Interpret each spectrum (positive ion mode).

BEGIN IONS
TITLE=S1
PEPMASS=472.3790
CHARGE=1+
177.164 4 C13H21+
191.180 5
207.174 5 C14H23O+
233.152 4
249.184 8 C16H25O2+
419.332 13 C30H43O+
423.327 6 C29H43O2+
436.328 5
437.341 58 C30H45O2+
438.344 12
453.336 9
454.340 16
455.352 100 C30H47O3+
456.355 21
END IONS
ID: Likely formula C30H46O3 ([M+NH4]+, ion C30H50NO3+). (p = 0.96). Retention 673 s.

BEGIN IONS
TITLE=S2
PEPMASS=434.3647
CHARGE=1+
149.131 5
163.148 5
175.148 5
203.178 5
205.195 11 C15H25+
223.170 4 C14H23O2+
315.267 8 C22H35O+
381.315 26 C27H41O+
382.319 8
399.325 100 C27H43O2+
400.329 21
417.335 50 C27H45O3+
418.339 10
434.363 80 precursor
END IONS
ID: The ion is C27H48NO3+. (p = 1.00). Retention 673 s.

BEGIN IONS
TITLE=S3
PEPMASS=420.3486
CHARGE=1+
109.101 7 C8H13+
113.096 8 C7H13O+
135.117 15
187.147 7 C14H19+
189.164 14
191.179 17
249.185 13 C16H25O2+
299.271 6
325.288 59 C24H37+
326.290 11
343.299 100 C24H39O+
344.303 19
403.321 32 C26H43O3+
404.324 7
END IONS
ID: The ion is C26H46NO3+. (p = 1.00). Retention 674 s.

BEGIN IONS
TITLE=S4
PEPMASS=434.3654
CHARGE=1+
163.148 5
175.148 5
203.180 4
205.195 4 C15H25+
223.168 5 C14H23O2+
315.268 7 C22H35O+
371.329 4 C26H43O+
381.315 31 C27H41O+
382.318 6
399.326 86 C27H43O2+
400.329 18
417.336 49 C27H45O3+
418.339 11
434.364 100 precursor
END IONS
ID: The ion is C27H48NO3+. (p = 1.00). Retention 675 s.

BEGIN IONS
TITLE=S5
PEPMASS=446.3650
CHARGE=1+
135.117 3
177.163 4 C13H21+
179.106 3
191.180 3
201.164 14 C15H21+
203.179 6
217.194 4 C16H25+
223.169 4 C14H23O2+
247.167 2
411.326 100 C28H43O2+
412.328 23
428.328 4
429.334 13 C28H45O3+
446.364 6 precursor
END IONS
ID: Likely formula C28H44O3 ([M+NH4]+, ion C28H48NO3+). (p = 0.94). Retention 675 s.

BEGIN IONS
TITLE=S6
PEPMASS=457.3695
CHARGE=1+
177.164 7 C13H21+
201.164 7 C15H21+
219.174 100 C15H23O+
220.178 10
233.190 9 C16H25O+
421.346 12 C30H45O+
423.328 11 C29H43O2+
423.361 9
438.343 7
439.357 79 C30H47O2+
440.327 15
440.360 19
441.338 16 C29H45O3+
457.367 84 precursor
END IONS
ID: The ion is C30H49O3+. (p = 1.00). Retention 676 s.

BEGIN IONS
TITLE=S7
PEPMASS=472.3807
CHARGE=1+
177.163 2
203.180 3
409.346 2
419.335 7
426.375 2
437.342 43 C30H45O2+
438.344 9
439.360 2
453.337 4
454.342 11 C30H46O3+•
455.353 100 C30H47O3+
456.355 20
END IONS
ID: The ion is C30H50NO3+. (p = 1.00). Retention 678 s.

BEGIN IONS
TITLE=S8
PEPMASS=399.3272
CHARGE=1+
95.085 14 C7H11+
109.101 18 C8H13+
133.101 12
175.148 12
177.164 30 C13H21+
191.144 14 C13H19O+
191.179 16
203.178 23
205.195 15 C15H25+
271.206 17 C19H27O+
363.306 17 C27H39+
381.316 85 C27H41O+
382.319 19
399.325 100 precursor
END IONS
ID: The ion is C27H43O2+. (p = 1.00). Retention 678 s.

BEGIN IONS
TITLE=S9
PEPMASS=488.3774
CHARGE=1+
139.112 7 C9H15O+
177.164 8 C13H21+
263.238 8 C18H31O+
419.353 30 C27H47O3+
421.347 7
425.340 11 C29H45O2+
435.327 16 C30H43O2+
437.364 15
453.337 94 C30H45O3+
454.339 19
470.337 10
471.346 100 C30H47O4+
472.352 22
488.372 44 precursor
END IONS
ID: Likely formula C30H46O4 ([M+NH4]+, ion C30H50NO4+). (p = 0.95). Retention 679 s.

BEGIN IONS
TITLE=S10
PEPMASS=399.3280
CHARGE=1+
95.086 10 C7H11+
109.101 10 C8H13+
163.148 9
177.164 29 C13H21+
189.163 9
191.143 15 C13H19O+
191.180 13
203.178 17
205.195 15 C15H25+
271.206 13 C19H27O+
363.305 18 C27H39+
381.316 96 C27H41O+
382.318 20
399.326 100 precursor
END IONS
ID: The ion is C27H43O2+. (p = 1.00). Retention 680 s.

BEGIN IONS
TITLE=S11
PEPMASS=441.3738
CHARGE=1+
95.085 4
177.163 7 C13H21+
191.179 6
203.180 4
205.195 7 C15H25+
217.195 4
219.174 100 C15H23O+
220.177 12
233.190 8 C16H25O+
405.351 5 C30H45+
423.327 19
423.359 17
424.328 5
441.370 97 precursor
END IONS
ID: Likely formula C30H48O2 ([M+H]+, ion C30H49O2+). (p = 0.93). Retention 680 s.

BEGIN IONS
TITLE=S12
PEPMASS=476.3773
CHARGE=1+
191.180 53
192.183 5
195.137 6 C12H19O2+
203.179 5
205.195 5 C15H25+
207.138 5 C13H19O2+
209.153 13 C13H21O2+
217.195 4 C16H25+
399.327 100 C27H43O2+
400.329 21
441.373 34
459.347 24 C29H47O4+
460.350 4
476.373 8 precursor
END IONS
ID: Likely formula C29H46O4 ([M+NH4]+, ion C29H50NO4+). (p = 0.94). Retention 680 s.
Structure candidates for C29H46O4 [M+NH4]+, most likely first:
Cabraleahydroxylactone acetate, CC(=O)OC1CCC2(C)C(CCC3(C)C2CCC2C(C4(C)CCC(=O)O4)CCC23C)C1(C)C 0.27
none of these 0.73

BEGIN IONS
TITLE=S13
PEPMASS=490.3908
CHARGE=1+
205.195 5 C15H25+
235.170 7 C15H23O2+
413.339 4 C28H45O2+
427.353 6
437.341 26 C30H45O2+
438.344 7
439.356 5
454.340 7
455.352 55 C30H47O3+
456.354 10
472.353 11 C30H48O4+•
473.363 100 C30H49O4+
474.365 18
490.387 25 precursor
END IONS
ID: The ion is C30H52NO4+. (p = 1.00). Retention 681 s.

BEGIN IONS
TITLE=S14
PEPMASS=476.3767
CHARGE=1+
191.180 47
192.182 5
195.137 4 C12H19O2+
203.179 4
205.195 3
207.138 6 C13H19O2+
209.154 13 C13H21O2+
217.195 4
399.327 100 C27H43O2+
400.329 19
441.373 6
459.347 17 C29H47O4+
460.351 3
476.373 6 precursor
END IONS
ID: Likely formula C29H46O4 ([M+NH4]+, ion C29H50NO4+). (p = 0.94). Retention 682 s.
Structure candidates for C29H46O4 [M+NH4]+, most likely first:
Cabraleahydroxylactone acetate, CC(=O)OC1CCC2(C)C(CCC3(C)C2CCC2C(C4(C)CCC(=O)O4)CCC23C)C1(C)C 0.27
none of these 0.73

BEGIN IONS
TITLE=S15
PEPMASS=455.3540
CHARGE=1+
187.147 2 C14H19+
203.180 3
205.158 3 C14H21O+
231.174 2 C16H23O+
249.186 2 C16H25O2+
339.303 2 C25H39+
409.347 5 C29H45O+
419.330 5 C30H43O+
421.347 2
437.341 35 C30H45O2+
438.345 9
439.322 4 C29H43O3+
439.358 3
455.352 100 precursor
END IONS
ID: The ion is C30H47O3+. (p = 1.00). Retention 683 s.

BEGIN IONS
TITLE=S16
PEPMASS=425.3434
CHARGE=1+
109.101 8 C8H13+
121.101 6
133.101 5
147.118 5 C11H15+
161.133 6
177.163 6 C13H21+
191.180 7
203.179 11
205.159 8 C14H21O+
217.194 9 C16H25+
219.175 7 C15H23O+
407.331 14 C29H43O+
407.365 11
425.342 100 precursor
END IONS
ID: The ion is C29H45O2+. (p = 1.00). Retention 683 s.

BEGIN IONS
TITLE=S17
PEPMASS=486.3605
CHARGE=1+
191.180 14
205.195 6 C15H25+
233.153 11 C15H21O2+
409.311 14 C28H41O2+
423.326 8 C29H43O2+
425.338 5
427.356 12 C29H47O2+
451.320 33 C30H43O3+
452.325 8
467.350 6
468.347 8 C30H46NO3+
469.331 100 C30H45O4+
470.335 19
486.359 45 precursor
END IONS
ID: The ion is C30H48NO4+. (p = 1.00). Retention 687 s.

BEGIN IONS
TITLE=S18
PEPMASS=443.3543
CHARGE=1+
109.100 11 C8H13+
163.149 9
189.165 9
191.179 17
203.179 11
217.196 21 C16H25+
383.331 10 C27H43O+
407.330 22 C29H43O+
408.337 10 C29H44O+•
409.312 27 C28H41O2+
425.342 100 C29H45O2+
426.347 29
427.318 23 C28H43O3+
443.351 86 precursor
END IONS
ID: The ion is C29H47O3+. (p = 1.00). Retention 688 s.

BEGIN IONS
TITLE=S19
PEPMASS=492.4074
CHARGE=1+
181.122 9 C11H17O2+
205.195 11 C15H25+
219.212 5 C16H27+
399.324 8 C27H43O2+
401.341 24 C27H45O2+
429.372 17 C29H49O2+
439.356 8 C30H47O2+
456.356 7
457.368 100 C30H49O3+
458.371 20
474.365 6
475.377 41 C30H51O4+
476.380 6
492.403 18 precursor
END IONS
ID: The ion is C30H54NO4+. (p = 1.00). Retention 689 s.

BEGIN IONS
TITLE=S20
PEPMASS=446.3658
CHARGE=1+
191.180 3
201.163 2
203.179 5
217.195 2
229.194 2
301.214 2
315.229 5
411.326 100 C28H43O2+
412.328 20
428.349 2
429.337 96 C28H45O3+
430.339 20
446.363 6 precursor
END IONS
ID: The ion is C28H48NO3+. (p = 1.00). Retention 690 s.

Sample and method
Source given for the study: eudicotyledons
Mass spectrometer: Maxis II q-TOF
Preparation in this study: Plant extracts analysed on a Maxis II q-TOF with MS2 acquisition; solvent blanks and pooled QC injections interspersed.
Title: Various plant parts
Repository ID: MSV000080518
